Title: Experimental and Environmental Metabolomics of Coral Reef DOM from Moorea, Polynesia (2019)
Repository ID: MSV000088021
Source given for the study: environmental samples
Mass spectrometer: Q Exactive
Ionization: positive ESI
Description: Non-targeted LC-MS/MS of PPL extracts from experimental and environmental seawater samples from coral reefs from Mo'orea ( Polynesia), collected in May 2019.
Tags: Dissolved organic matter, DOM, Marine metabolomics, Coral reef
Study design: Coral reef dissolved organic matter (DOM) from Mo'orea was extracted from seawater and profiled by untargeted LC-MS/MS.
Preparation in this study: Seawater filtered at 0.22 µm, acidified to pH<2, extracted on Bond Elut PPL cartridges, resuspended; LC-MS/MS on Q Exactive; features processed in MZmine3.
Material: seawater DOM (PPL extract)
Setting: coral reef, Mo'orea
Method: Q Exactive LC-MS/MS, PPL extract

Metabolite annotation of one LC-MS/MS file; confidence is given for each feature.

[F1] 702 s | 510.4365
m_z:83.086 height:6 assignment:C6H11+, m_z:85.101 height:20 assignment:C6H13+, m_z:89.060 height:100, m_z:97.101 height:6 assignment:C7H13+, m_z:126.091 height:10, m_z:133.086 height:56, m_z:177.113 height:17, m_z:283.175 height:16 assignment:C12H27O7+, m_z:299.296 height:5, m_z:493.410 height:19 assignment:C27H57O7+ (loss of NH3)
Ion C27H60NO7+, likely [M+NH4]+ of C27H56O7; structure open. Likely class: Organooxygen compounds.
Possible structures for C27H56O7 [M+NH4]+ (probability): CCCCCCCCCCCCCCCOCCOCCOCCOCCOCCOCCO (50%) | none of these (50%)

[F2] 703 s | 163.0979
m_z:81.045 height:36 assignment:C4H5N2+ (loss of C4H6N2), m_z:82.053 height:40, m_z:95.061 height:10 assignment:C5H7N2+ (loss of C3H4N2), m_z:97.076 height:11 assignment:C5H9N2+ (loss of C3H2N2), m_z:121.076 height:4 assignment:C7H9N2+ (loss of CH2N2), m_z:122.071 height:93 assignment:C6H8N3+ (loss of C2H3N), m_z:123.079 height:41, m_z:136.087 height:28 assignment:C7H10N3+ (loss of HCN), m_z:140.082 height:23, m_z:163.098 height:100 assignment:precursor
Composition C8H11N4+; not identified further.

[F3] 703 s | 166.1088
m_z:83.061 height:1, m_z:84.056 height:1, m_z:123.092 height:1, m_z:124.087 height:16 assignment:C6H10N3+ (loss of CH2N2), m_z:125.082 height:100 assignment:C5H9N4+ (loss of C2H3N), m_z:149.082 height:18 assignment:C7H9N4+ (loss of NH3), m_z:166.109 height:32 assignment:precursor
Composition C7H12N5+; not identified further.

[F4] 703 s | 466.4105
m_z:85.065 height:39 assignment:C5H9O+, m_z:85.101 height:15 assignment:C6H13+, m_z:89.060 height:100, m_z:107.086 height:12 assignment:C8H11+, m_z:133.086 height:49, m_z:172.112 height:28, m_z:184.133 height:21 assignment:C10H18NO2+, m_z:239.149 height:20 assignment:C10H23O6+, m_z:282.280 height:15, m_z:449.384 height:17 assignment:C25H53O6+ (loss of NH3)
Composition C25H56NO6+; not identified further. Likely class: Organooxygen compounds.

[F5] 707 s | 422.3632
m_z:81.070 height:17 assignment:C6H9+, m_z:82.065 height:3, m_z:83.086 height:12 assignment:C6H11+, m_z:95.086 height:3, m_z:98.097 height:15 assignment:C6H12N+, m_z:111.081 height:7 assignment:C7H11O+, m_z:126.091 height:59 assignment:C7H12NO+, m_z:140.107 height:17 assignment:C8H14NO+, m_z:158.118 height:100 assignment:C8H16NO2+, m_z:158.154 height:38 assignment:C9H20NO+
Ion C26H48NO3+, likely [M+H]+ of C26H47NO3; structure open.

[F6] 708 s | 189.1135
m_z:107.061 height:77 assignment:C6H7N2+ (loss of C4H6N2), m_z:108.068 height:3, m_z:121.076 height:3, m_z:148.087 height:100 assignment:C8H10N3+ (loss of C2H3N), m_z:149.095 height:4, m_z:162.103 height:2, m_z:172.074 height:2, m_z:172.087 height:3, m_z:174.078 height:2, m_z:189.114 height:54 assignment:precursor
Composition C10H13N4+; not identified further.

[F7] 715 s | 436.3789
m_z:81.070 height:2, m_z:95.086 height:22 assignment:C7H11+, m_z:97.101 height:9 assignment:C7H13+, m_z:112.112 height:6 assignment:C7H14N+, m_z:122.097 height:2, m_z:123.081 height:4, m_z:140.107 height:51 assignment:C8H14NO+, m_z:154.123 height:4, m_z:172.133 height:100 assignment:C9H18NO2+, m_z:436.384 height:2
Ion C27H50NO3+, likely [M+H]+ of C27H49NO3; structure open.

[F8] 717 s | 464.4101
m_z:81.070 height:5 assignment:C6H9+, m_z:84.081 height:4, m_z:85.065 height:5 assignment:C5H9O+, m_z:95.086 height:4 assignment:C7H11+, m_z:121.102 height:3, m_z:135.117 height:3, m_z:147.117 height:9 assignment:C11H15+, m_z:182.154 height:100 assignment:C11H20NO+, m_z:200.165 height:73 assignment:C11H22NO2+, m_z:446.401 height:13 assignment:C29H52NO2+ (loss of H2O)
Composition C29H54NO3+; not identified further.

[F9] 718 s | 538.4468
m_z:109.101 height:9 assignment:C8H13+, m_z:119.086 height:3, m_z:136.112 height:2, m_z:137.096 height:4 assignment:C9H13O+, m_z:154.123 height:100 assignment:C9H16NO+, m_z:181.123 height:6 assignment:C11H17O2+, m_z:198.149 height:3, m_z:274.202 height:29 assignment:C14H28NO4+, m_z:418.368 height:10 assignment:C27H48NO2+, m_z:462.394 height:6 assignment:C29H52NO3+ (loss of C3H8O2)
Composition C32H60NO5+; not identified further.

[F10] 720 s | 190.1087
m_z:80.050 height:8 assignment:C5H6N+, m_z:85.040 height:7, m_z:108.056 height:9 assignment:C5H6N3+ (loss of C4H6N2), m_z:124.087 height:7 assignment:C6H10N3+ (loss of C3H2N2), m_z:132.056 height:6 assignment:C7H6N3+ (loss of C2H6N2), m_z:148.087 height:7 assignment:C8H10N3+ (loss of CH2N2), m_z:149.082 height:100 assignment:C7H9N4+ (loss of C2H3N), m_z:150.090 height:7, m_z:173.082 height:16 assignment:C9H9N4+ (loss of NH3), m_z:190.108 height:27 assignment:precursor
Composition C9H12N5+; not identified further.

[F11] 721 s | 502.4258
m_z:80.050 height:13 assignment:C5H6N+, m_z:94.065 height:87 assignment:C6H8N+, m_z:95.049 height:28 assignment:C6H7O+, m_z:95.086 height:16 assignment:C7H11+, m_z:112.076 height:28 assignment:C6H10NO+, m_z:185.133 height:20 assignment:C14H17+, m_z:203.143 height:22 assignment:C14H19O+, m_z:220.170 height:100 assignment:C14H22NO+, m_z:221.154 height:16 assignment:C14H21O2+, m_z:238.181 height:15 assignment:C14H24NO2+
Composition C32H56NO3+; not identified further.

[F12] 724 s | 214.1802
m_z:81.070 height:10 assignment:C6H9+, m_z:83.086 height:3, m_z:84.081 height:4, m_z:95.086 height:12 assignment:C7H11+, m_z:149.133 height:4 assignment:C11H17+ (loss of CH7NO2), m_z:161.133 height:5 assignment:C12H17+ (loss of 2 H2O + NH3), m_z:173.083 height:4, m_z:178.159 height:5 assignment:C12H20N+ (loss of 2 H2O), m_z:196.170 height:100 assignment:C12H22NO+ (loss of H2O), m_z:214.180 height:37 assignment:precursor
Ion C12H24NO2+, likely [M+H]+ of C12H23NO2; structure open.
Possible structures for C12H23NO2 [M+H]+ (probability): 12-aminododec-5-enoic acid, NCCCCCCC=CCCCC(=O)O (10%) | none of these (90%)

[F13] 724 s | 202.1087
m_z:79.029 height:8 assignment:C4H3N2+, m_z:93.045 height:9 assignment:C5H5N2+, m_z:120.056 height:18 assignment:C6H6N3+ (loss of C4H6N2), m_z:121.063 height:6, m_z:134.071 height:8 assignment:C7H8N3+ (loss of C3H4N2), m_z:161.082 height:100 assignment:C8H9N4+ (loss of C2H3N), m_z:162.090 height:7, m_z:175.098 height:7 assignment:C9H11N4+ (loss of HCN), m_z:179.093 height:21, m_z:202.109 height:55 assignment:precursor
Composition C10H12N5+; not identified further.

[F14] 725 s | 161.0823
m_z:79.029 height:18 assignment:C4H3N2+ (loss of C4H6N2), m_z:93.045 height:18 assignment:C5H5N2+ (loss of C3H4N2), m_z:95.060 height:3, m_z:96.045 height:3, m_z:119.061 height:3, m_z:120.056 height:55 assignment:C6H6N3+ (loss of C2H3N), m_z:121.064 height:100 assignment:C6H7N3+•, m_z:134.071 height:15 assignment:C7H8N3+ (loss of HCN), m_z:138.066 height:10, m_z:161.082 height:92 assignment:precursor
Composition C8H9N4+; not identified further.

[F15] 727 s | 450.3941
m_z:95.086 height:3, m_z:109.101 height:12 assignment:C8H13+, m_z:111.117 height:2, m_z:119.086 height:3, m_z:136.112 height:2, m_z:137.096 height:4, m_z:154.123 height:69 assignment:C9H16NO+, m_z:186.149 height:100 assignment:C10H20NO2+, m_z:418.368 height:2, m_z:450.396 height:2 assignment:precursor
Composition C28H52NO3+; not identified further. Likely class: Fatty Acyls.

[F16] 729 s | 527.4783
m_z:89.060 height:3, m_z:109.101 height:5 assignment:C8H13+, m_z:133.086 height:4, m_z:137.097 height:3, m_z:154.123 height:30 assignment:C9H16NO+, m_z:176.943 height:3, m_z:186.149 height:100 assignment:C10H20NO2+, m_z:305.219 height:3, m_z:418.369 height:5, m_z:450.396 height:13 assignment:C28H52NO3+ (loss of C3H11NO)
Best ion formula, uncertain: C31H63N2O4+.

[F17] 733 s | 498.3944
m_z:81.070 height:1, m_z:95.086 height:17 assignment:C7H11+, m_z:97.101 height:11 assignment:C7H13+, m_z:122.097 height:3, m_z:123.081 height:4, m_z:140.107 height:100 assignment:C8H14NO+, m_z:216.139 height:1, m_z:234.149 height:27 assignment:C14H20NO2+, m_z:404.353 height:2, m_z:498.397 height:2 assignment:precursor
Composition C32H52NO3+; not identified further.

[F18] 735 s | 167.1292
m_z:109.076 height:10 assignment:C6H9N2+ (loss of C2H6N2), m_z:110.084 height:3, m_z:111.092 height:4, m_z:112.087 height:2, m_z:124.087 height:6 assignment:C6H10N3+ (loss of C2H5N), m_z:125.082 height:100 assignment:C5H9N4+ (loss of C3H6), m_z:126.086 height:10, m_z:126.102 height:4, m_z:150.103 height:16 assignment:C8H12N3+ (loss of NH3), m_z:167.129 height:15 assignment:precursor
Ion C8H15N4+, likely [M+H]+ of C8H14N4; structure open.

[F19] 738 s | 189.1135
m_z:95.060 height:2, m_z:107.061 height:83 assignment:C6H7N2+ (loss of C4H6N2), m_z:108.069 height:6, m_z:121.076 height:3, m_z:147.066 height:2, m_z:148.087 height:100 assignment:C8H10N3+ (loss of C2H3N), m_z:149.095 height:6, m_z:162.103 height:3, m_z:172.088 height:3, m_z:189.114 height:58 assignment:precursor
Composition C10H13N4+; not identified further.

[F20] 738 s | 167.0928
m_z:109.076 height:6 assignment:C6H9N2+ (loss of CH2N2O), m_z:110.084 height:2, m_z:111.092 height:2, m_z:124.087 height:4 assignment:C6H10N3+ (loss of HNCO), m_z:125.082 height:100 assignment:C5H9N4+ (loss of C2H2O), m_z:126.086 height:9, m_z:126.102 height:3, m_z:150.086 height:2, m_z:150.103 height:13, m_z:167.094 height:10 assignment:precursor
Ion C7H11N4O+, likely [M+H]+ of C7H10N4O; structure open. Likely class: Organonitrogen compounds.
Possible structures for C7H10N4O [M+H]+ (probability): CC(=O)Nc1nc(C)nc(C)n1 (in silico) (6%) | CC(=O)Nc1nnc(C)c(C)n1 (in silico) (5%) | N-[6-(methylamino)pyrimidin-4-yl]acetamide, CNc1cc(NC(C)=O)ncn1 (4%) | none of these (85%)

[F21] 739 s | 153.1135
m_z:85.076 height:12 assignment:C4H9N2+ (loss of C3H4N2), m_z:95.060 height:24 assignment:C5H7N2+ (loss of C2H6N2), m_z:109.076 height:8 assignment:C6H9N2+ (loss of CH4N2), m_z:110.071 height:25 assignment:C5H8N3+ (loss of C2H5N), m_z:111.080 height:15, m_z:111.092 height:25 assignment:C6H11N2+ (loss of CH2N2), m_z:112.087 height:100 assignment:C5H10N3+ (loss of C2H3N), m_z:126.103 height:4, m_z:136.087 height:42 assignment:C7H10N3+ (loss of NH3), m_z:153.114 height:67 assignment:precursor
Composition C7H13N4+; not identified further.

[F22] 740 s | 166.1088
m_z:83.061 height:1, m_z:84.056 height:1, m_z:107.061 height:1, m_z:124.087 height:19 assignment:C6H10N3+ (loss of CH2N2), m_z:125.082 height:100 assignment:C5H9N4+ (loss of C2H3N), m_z:149.082 height:18 assignment:C7H9N4+ (loss of NH3), m_z:166.109 height:32 assignment:precursor
Composition C7H12N5+; not identified further.

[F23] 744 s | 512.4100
m_z:91.054 height:2, m_z:95.086 height:3, m_z:109.101 height:14 assignment:C8H13+, m_z:111.117 height:2, m_z:119.086 height:3, m_z:136.112 height:2, m_z:137.096 height:5 assignment:C9H13O+, m_z:154.123 height:100 assignment:C9H16NO+, m_z:248.165 height:43 assignment:C15H22NO2+, m_z:418.368 height:7 assignment:C27H48NO2+ (loss of C6H6O)
Composition C33H54NO3+; not identified further.

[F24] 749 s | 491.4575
m_z:81.070 height:2, m_z:95.086 height:3, m_z:109.101 height:4, m_z:154.123 height:32 assignment:C9H16NO+, m_z:171.149 height:17 assignment:C9H19N2O+, m_z:210.185 height:100 assignment:C13H24NO+, m_z:227.212 height:9 assignment:C13H27N2O+, m_z:355.153 height:3, m_z:474.433 height:3, m_z:491.457 height:4 assignment:precursor
Composition C31H59N2O2+; not identified further.

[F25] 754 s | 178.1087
m_z:95.061 height:29 assignment:C5H7N2+ (loss of C3H5N3), m_z:96.056 height:24 assignment:C4H6N3+ (loss of C4H6N2), m_z:110.071 height:23 assignment:C5H8N3+ (loss of C3H4N2), m_z:120.056 height:18 assignment:C6H6N3+ (loss of C2H6N2), m_z:122.071 height:8 assignment:C6H8N3+ (loss of C2H4N2), m_z:136.087 height:28 assignment:C7H10N3+ (loss of CH2N2), m_z:137.082 height:100 assignment:C6H9N4+ (loss of C2H3N), m_z:151.098 height:6 assignment:C7H11N4+ (loss of HCN), m_z:161.082 height:80 assignment:C8H9N4+ (loss of NH3), m_z:178.109 height:66 assignment:precursor
Composition C8H12N5+; not identified further.

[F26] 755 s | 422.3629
m_z:81.070 height:3, m_z:95.086 height:20 assignment:C7H11+, m_z:97.101 height:13 assignment:C7H13+, m_z:112.112 height:3, m_z:122.097 height:4 assignment:C8H12N+, m_z:123.081 height:4, m_z:135.118 height:2, m_z:140.107 height:100 assignment:C8H14NO+, m_z:158.118 height:72 assignment:C8H16NO2+, m_z:317.849 height:2
Ion C26H48NO3+, likely [M+H]+ of C26H47NO3; structure open.

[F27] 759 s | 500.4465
m_z:81.070 height:16 assignment:C6H9+, m_z:105.070 height:24 assignment:C8H9+, m_z:107.086 height:24 assignment:C8H11+, m_z:110.097 height:25 assignment:C7H12N+, m_z:119.086 height:26 assignment:C9H11+, m_z:145.101 height:24 assignment:C11H13+, m_z:159.117 height:27 assignment:C12H15+, m_z:161.133 height:69 assignment:C12H17+, m_z:201.164 height:48 assignment:C15H21+, m_z:236.201 height:100 assignment:C15H26NO+
Composition C33H58NO2+; not identified further.

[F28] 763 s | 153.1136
m_z:85.076 height:12 assignment:C4H9N2+ (loss of C3H4N2), m_z:95.060 height:24 assignment:C5H7N2+ (loss of C2H6N2), m_z:109.076 height:8 assignment:C6H9N2+ (loss of CH4N2), m_z:110.071 height:22 assignment:C5H8N3+ (loss of C2H5N), m_z:111.080 height:13, m_z:111.092 height:26 assignment:C6H11N2+ (loss of CH2N2), m_z:112.087 height:100 assignment:C5H10N3+ (loss of C2H3N), m_z:126.103 height:4, m_z:136.087 height:40 assignment:C7H10N3+ (loss of NH3), m_z:153.114 height:63 assignment:precursor
Composition C7H13N4+; not identified further.

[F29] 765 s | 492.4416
m_z:95.086 height:7 assignment:C7H11+, m_z:109.101 height:14 assignment:C8H13+, m_z:119.085 height:4, m_z:137.096 height:5, m_z:154.123 height:78 assignment:C9H16NO+, m_z:172.133 height:100 assignment:C9H18NO2+, m_z:357.148 height:12, m_z:457.405 height:6, m_z:474.431 height:13, m_z:492.443 height:46 assignment:precursor
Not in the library, but it fragments like FA 22:1 amide of gamma-aminobutyric acid offset by +68.0626 = +C5H8. Formula C31H57NO3, [M+H]+. The scaffold is a hypothesis.

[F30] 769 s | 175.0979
m_z:82.053 height:4, m_z:83.061 height:13 assignment:C4H7N2+ (loss of C5H4N2), m_z:93.045 height:22 assignment:C5H5N2+ (loss of C4H6N2), m_z:95.060 height:4 assignment:C5H7N2+ (loss of C4H4N2), m_z:107.061 height:14 assignment:C6H7N2+ (loss of C3H4N2), m_z:111.055 height:6, m_z:134.072 height:58 assignment:C7H8N3+ (loss of C2H3N), m_z:135.079 height:38 assignment:C7H9N3+•, m_z:148.087 height:20 assignment:C8H10N3+ (loss of HCN), m_z:175.098 height:100 assignment:precursor
Composition C9H11N4+; not identified further.

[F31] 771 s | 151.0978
m_z:81.045 height:12 assignment:C4H5N2+ (loss of C3H6N2), m_z:83.061 height:10 assignment:C4H7N2+ (loss of C3H4N2), m_z:93.045 height:8 assignment:C5H5N2+ (loss of C2H6N2), m_z:109.076 height:11 assignment:C6H9N2+ (loss of CH2N2), m_z:110.071 height:60 assignment:C5H8N3+ (loss of C2H3N), m_z:111.079 height:75, m_z:122.071 height:6 assignment:C6H8N3+ (loss of CH3N), m_z:124.087 height:19 assignment:C6H10N3+ (loss of HCN), m_z:134.071 height:26 assignment:C7H8N3+ (loss of NH3), m_z:151.098 height:100 assignment:precursor
Composition C7H11N4+; not identified further.

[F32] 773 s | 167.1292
m_z:109.076 height:9 assignment:C6H9N2+ (loss of C2H6N2), m_z:110.084 height:3, m_z:111.092 height:3, m_z:112.087 height:2, m_z:124.087 height:5 assignment:C6H10N3+ (loss of C2H5N), m_z:125.082 height:100 assignment:C5H9N4+ (loss of C3H6), m_z:126.086 height:10, m_z:126.102 height:4 assignment:C6H12N3+ (loss of C2H3N), m_z:150.103 height:16 assignment:C8H12N3+ (loss of NH3), m_z:167.129 height:16 assignment:precursor
Ion C8H15N4+, likely [M+H]+ of C8H14N4; structure open.

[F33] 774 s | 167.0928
m_z:83.061 height:3, m_z:109.076 height:9 assignment:C6H9N2+ (loss of CH2N2O), m_z:110.084 height:3, m_z:111.092 height:3, m_z:124.087 height:6 assignment:C6H10N3+ (loss of HNCO), m_z:125.082 height:100 assignment:C5H9N4+ (loss of C2H2O), m_z:126.086 height:11, m_z:126.102 height:5, m_z:150.103 height:16, m_z:167.093 height:11 assignment:precursor
Ion C7H11N4O+, likely [M+H]+ of C7H10N4O; structure open. Likely class: Organonitrogen compounds.
Possible structures for C7H10N4O [M+H]+ (probability): CC(=O)Nc1nc(C)nc(C)n1 (in silico) (6%) | CC(=O)Nc1nnc(C)c(C)n1 (in silico) (5%) | N-[6-(methylamino)pyrimidin-4-yl]acetamide, CNc1cc(NC(C)=O)ncn1 (4%) | none of these (85%)

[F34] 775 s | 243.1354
m_z:81.045 height:5 assignment:C4H5N2+, m_z:120.056 height:7 assignment:C6H6N3+, m_z:134.072 height:5 assignment:C7H8N3+, m_z:161.082 height:82 assignment:C8H9N4+ (loss of C4H6N2), m_z:175.098 height:6 assignment:C9H11N4+ (loss of C3H4N2), m_z:179.093 height:40, m_z:202.109 height:100 assignment:C10H12N5+ (loss of C2H3N), m_z:203.116 height:5, m_z:220.119 height:88, m_z:243.136 height:34 assignment:precursor
Composition C12H15N6+; not identified further. This ion alone may not settle the call.

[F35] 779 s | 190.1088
m_z:80.050 height:10 assignment:C5H6N+, m_z:108.056 height:11 assignment:C5H6N3+ (loss of C4H6N2), m_z:122.071 height:8 assignment:C6H8N3+ (loss of C3H4N2), m_z:124.087 height:8 assignment:C6H10N3+ (loss of C3H2N2), m_z:132.056 height:7 assignment:C7H6N3+ (loss of C2H6N2), m_z:148.087 height:8 assignment:C8H10N3+ (loss of CH2N2), m_z:149.082 height:100 assignment:C7H9N4+ (loss of C2H3N), m_z:150.090 height:8, m_z:173.082 height:20 assignment:C9H9N4+ (loss of NH3), m_z:190.108 height:35 assignment:precursor
Composition C9H12N5+; not identified further.

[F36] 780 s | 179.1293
m_z:95.060 height:27 assignment:C5H7N2+ (loss of C4H8N2), m_z:97.076 height:15 assignment:C5H9N2+ (loss of C4H6N2), m_z:110.072 height:8 assignment:C5H8N3+ (loss of C4H7N), m_z:111.092 height:10 assignment:C6H11N2+ (loss of C3H4N2), m_z:121.076 height:8 assignment:C7H9N2+ (loss of C2H6N2), m_z:136.087 height:16 assignment:C7H10N3+ (loss of C2H5N), m_z:137.082 height:100 assignment:C6H9N4+ (loss of C3H6), m_z:138.103 height:22 assignment:C7H12N3+ (loss of C2H3N), m_z:162.103 height:20 assignment:C9H12N3+ (loss of NH3), m_z:179.129 height:55 assignment:precursor
Composition C9H15N4+; not identified further.

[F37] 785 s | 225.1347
m_z:84.045 height:7 assignment:C4H6NO+, m_z:124.087 height:72 assignment:C6H10N3+, m_z:125.071 height:100 assignment:C6H9N2O+, m_z:126.055 height:2, m_z:166.098 height:3, m_z:167.082 height:12 assignment:C8H11N2O2+ (loss of C2H6N2), m_z:184.108 height:1, m_z:225.135 height:12 assignment:precursor
Composition C10H17N4O2+; not identified further. This ion alone may not settle the call.

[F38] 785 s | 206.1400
m_z:83.061 height:31 assignment:C4H7N2+, m_z:107.061 height:27 assignment:C6H7N2+ (loss of C4H9N3), m_z:124.087 height:85 assignment:C6H10N3+ (loss of C4H6N2), m_z:125.082 height:4 assignment:C5H9N4+ (loss of C5H7N), m_z:148.087 height:89 assignment:C8H10N3+ (loss of C2H6N2), m_z:149.082 height:3, m_z:165.114 height:100 assignment:C8H13N4+ (loss of C2H3N), m_z:166.098 height:2, m_z:189.114 height:7 assignment:C10H13N4+ (loss of NH3), m_z:206.140 height:15 assignment:precursor
Composition C10H16N5+; not identified further.
